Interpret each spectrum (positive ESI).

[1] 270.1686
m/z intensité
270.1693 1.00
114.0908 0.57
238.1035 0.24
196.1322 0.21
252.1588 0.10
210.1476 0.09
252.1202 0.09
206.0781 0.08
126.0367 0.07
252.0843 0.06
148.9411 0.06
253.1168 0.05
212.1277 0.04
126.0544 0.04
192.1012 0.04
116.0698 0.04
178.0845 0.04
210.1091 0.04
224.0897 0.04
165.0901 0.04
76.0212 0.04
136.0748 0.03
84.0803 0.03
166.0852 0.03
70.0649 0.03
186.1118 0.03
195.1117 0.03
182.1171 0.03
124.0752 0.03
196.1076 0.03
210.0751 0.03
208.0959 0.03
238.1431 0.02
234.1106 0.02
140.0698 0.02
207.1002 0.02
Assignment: The ion is C14H24NO4+. RT 2.7 min.

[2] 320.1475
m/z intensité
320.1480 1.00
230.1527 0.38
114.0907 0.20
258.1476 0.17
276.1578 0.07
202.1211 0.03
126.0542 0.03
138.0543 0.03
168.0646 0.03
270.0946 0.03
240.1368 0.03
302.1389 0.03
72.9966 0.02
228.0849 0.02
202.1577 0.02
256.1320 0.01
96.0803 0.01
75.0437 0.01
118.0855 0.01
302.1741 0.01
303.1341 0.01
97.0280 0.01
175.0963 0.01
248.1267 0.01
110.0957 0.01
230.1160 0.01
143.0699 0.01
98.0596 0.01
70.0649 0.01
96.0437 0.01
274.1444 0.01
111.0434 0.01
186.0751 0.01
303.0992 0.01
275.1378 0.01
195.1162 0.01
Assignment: Main product ions: 230.1527 C15H20NO+, 114.0907 C6H12NO+. Likely formula C17H21NO5 ([M+H]+, ion C17H22NO5+). RT 2.7 min.

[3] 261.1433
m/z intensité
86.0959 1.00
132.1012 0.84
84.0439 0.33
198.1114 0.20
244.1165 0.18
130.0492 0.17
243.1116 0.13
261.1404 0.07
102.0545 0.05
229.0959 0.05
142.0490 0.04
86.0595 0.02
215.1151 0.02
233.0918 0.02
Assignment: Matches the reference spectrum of gamma-Glutamylleucine. Formula C11H20N2O5, ion [M+H]+, structure CC(C)CC(NC(=O)CCC(N)C(=O)O)C(=O)O. A positional isomer or stereoisomer could give the same spectrum. RT 2.7 min.

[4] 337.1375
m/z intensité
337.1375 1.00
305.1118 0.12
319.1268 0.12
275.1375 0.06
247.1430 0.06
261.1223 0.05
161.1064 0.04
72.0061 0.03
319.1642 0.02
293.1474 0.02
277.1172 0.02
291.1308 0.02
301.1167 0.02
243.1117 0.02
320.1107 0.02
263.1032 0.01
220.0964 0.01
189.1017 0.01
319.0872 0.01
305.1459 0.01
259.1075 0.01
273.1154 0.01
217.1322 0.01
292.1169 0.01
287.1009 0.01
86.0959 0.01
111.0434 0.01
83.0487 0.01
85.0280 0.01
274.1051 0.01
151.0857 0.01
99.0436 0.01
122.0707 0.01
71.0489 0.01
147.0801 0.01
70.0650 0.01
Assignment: Fragment formulas: 319.1268 C16H19N2O5+, 305.1118 C15H17N2O5+, 275.1375 C15H19N2O3+, 247.1430 C14H19N2O2+. The ion is C16H21N2O6+. RT 2.7 min.

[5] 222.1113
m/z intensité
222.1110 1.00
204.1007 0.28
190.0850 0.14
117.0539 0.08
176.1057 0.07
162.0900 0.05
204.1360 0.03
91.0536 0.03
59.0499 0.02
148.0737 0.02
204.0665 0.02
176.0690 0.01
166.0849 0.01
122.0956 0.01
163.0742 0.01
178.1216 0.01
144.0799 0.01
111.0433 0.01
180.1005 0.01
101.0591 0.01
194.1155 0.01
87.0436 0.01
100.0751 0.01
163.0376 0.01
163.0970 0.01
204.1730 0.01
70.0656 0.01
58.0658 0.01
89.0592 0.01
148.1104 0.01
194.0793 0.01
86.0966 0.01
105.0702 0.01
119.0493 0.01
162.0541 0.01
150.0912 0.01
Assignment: The ion is C12H16NO3+. RT 2.7 min.

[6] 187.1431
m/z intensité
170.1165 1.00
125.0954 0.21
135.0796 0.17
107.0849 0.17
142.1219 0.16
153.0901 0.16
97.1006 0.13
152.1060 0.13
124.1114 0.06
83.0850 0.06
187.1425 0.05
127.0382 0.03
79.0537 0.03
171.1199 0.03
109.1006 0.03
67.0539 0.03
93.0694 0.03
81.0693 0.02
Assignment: Fragments: 170.1165 C9H16NO2+, 125.0954 C8H13O+. The ion is C9H19N2O2+. RT 2.7 min.
Possible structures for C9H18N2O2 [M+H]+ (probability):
  nonanediamide, NC(=O)CCCCCCCC(N)=O 0.37
  something else 0.63

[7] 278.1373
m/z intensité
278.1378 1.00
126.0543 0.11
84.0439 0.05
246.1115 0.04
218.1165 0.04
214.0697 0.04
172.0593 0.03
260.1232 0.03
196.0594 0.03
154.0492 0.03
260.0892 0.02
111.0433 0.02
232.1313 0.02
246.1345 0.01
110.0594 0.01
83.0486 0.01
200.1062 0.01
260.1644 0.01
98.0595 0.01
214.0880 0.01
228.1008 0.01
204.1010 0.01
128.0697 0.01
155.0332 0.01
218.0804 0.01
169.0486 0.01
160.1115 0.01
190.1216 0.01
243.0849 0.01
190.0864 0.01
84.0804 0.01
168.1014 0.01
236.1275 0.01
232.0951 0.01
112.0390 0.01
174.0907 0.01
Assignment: The ion is C15H20NO4+. RT 2.7 min.

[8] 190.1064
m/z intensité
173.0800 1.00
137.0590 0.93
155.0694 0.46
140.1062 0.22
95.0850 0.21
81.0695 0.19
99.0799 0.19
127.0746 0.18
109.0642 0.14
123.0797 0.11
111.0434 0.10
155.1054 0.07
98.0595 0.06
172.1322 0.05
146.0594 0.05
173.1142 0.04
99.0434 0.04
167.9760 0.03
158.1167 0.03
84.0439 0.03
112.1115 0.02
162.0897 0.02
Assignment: Main product ions: 173.0800 C8H13O4+, 155.0694 C8H11O3+, 137.0590 C8H9O2+, 99.0799 C6H11O+, 95.0850 C7H11+, 81.0695 C6H9+. The ion is C8H16NO4+. RT 2.8 min.

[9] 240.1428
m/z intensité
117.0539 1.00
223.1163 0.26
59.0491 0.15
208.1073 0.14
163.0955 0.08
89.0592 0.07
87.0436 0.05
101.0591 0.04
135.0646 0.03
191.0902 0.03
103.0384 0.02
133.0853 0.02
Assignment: The ion is C9H22NO6+. Class: Carboxylic acids and derivatives. RT 2.8 min.

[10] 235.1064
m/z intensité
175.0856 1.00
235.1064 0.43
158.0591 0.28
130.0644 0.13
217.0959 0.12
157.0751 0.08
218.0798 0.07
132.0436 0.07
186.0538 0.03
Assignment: Assigned ions: 175.0856 C10H11N2O+, 158.0591 C10H8NO+. The ion is C12H15N2O3+. RT 2.8 min.

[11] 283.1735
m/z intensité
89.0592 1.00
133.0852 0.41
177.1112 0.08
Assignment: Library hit: Hexaethylene glycol; C12H26O7; [M+H]+; OCCOCCOCCOCCOCCOCCO. RT 2.8 min.

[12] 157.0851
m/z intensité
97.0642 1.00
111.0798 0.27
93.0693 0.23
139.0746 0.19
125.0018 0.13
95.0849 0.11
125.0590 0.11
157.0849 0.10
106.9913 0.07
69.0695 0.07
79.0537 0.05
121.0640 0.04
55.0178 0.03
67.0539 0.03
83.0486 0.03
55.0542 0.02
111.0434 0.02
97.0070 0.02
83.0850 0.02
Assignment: Peaks explained: 111.0798 C7H11O+, 97.0642 C6H9O+. The ion is C8H13O3+. RT 2.8 min.

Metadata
Listed for the study as a whole: environmental samples, Synechococcus
Mass spectrometer: Q Exactive Plus
Preparation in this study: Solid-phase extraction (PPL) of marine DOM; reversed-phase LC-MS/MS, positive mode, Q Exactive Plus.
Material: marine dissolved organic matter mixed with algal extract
Method: positive mode MS2, Q Exactive Plus
Data set: DOM Inter-Laboratory-LCMS-2021-Lab030
